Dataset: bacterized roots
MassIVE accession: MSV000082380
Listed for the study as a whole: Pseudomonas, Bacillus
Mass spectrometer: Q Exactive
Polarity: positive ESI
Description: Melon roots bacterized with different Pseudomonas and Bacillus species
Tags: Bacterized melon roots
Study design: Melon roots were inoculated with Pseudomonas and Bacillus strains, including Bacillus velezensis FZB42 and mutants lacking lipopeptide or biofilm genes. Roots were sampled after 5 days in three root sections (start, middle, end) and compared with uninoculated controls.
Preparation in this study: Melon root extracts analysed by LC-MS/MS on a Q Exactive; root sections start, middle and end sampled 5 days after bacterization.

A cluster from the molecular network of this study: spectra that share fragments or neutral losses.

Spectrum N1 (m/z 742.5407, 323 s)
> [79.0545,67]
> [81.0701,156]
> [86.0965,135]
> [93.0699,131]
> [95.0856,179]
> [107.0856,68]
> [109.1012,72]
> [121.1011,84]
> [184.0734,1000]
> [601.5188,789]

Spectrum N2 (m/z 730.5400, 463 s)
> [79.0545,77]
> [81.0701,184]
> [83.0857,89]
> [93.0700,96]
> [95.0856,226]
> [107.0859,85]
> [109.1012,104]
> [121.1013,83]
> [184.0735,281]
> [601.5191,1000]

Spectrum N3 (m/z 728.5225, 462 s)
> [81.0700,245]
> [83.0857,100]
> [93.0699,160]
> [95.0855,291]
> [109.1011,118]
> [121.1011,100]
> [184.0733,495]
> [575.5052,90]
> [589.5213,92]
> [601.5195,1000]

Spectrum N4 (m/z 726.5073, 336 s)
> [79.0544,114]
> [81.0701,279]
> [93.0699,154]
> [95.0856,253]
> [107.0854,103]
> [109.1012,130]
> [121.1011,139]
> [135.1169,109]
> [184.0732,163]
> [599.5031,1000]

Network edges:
N2 - N3: 2.0175 (+H2)
N3 - N4: 2.0151 (+H2)
N1 - N3: 14.0182 (+CH2)

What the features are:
N3: Ion C40H75NO8P+, likely [M+H]+ of C40H74NO8P; structure open.
N2: Main product ions: 601.5191 C39H69O4+, 184.0735 C5H15NO4P+, 95.0856 C7H11+, 81.0701 C6H9+. Ion formula C40H77NO8P+; adduct and structure open. Likely class: Glycerophospholipids.
N4: Fragments: 599.5031 C39H67O4+, 184.0732 C5H15NO4P+, 95.0856 C7H11+, 81.0701 C6H9+. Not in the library, but it fragments like PE 36:4 offset by -14.0157 = -CH2. (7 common, 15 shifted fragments) Formula C40H72NO8P, [M+H]+. The scaffold is a hypothesis.
N1: Ion formula C41H77NO8P+; adduct and structure open. Likely class: Glycerophospholipids.
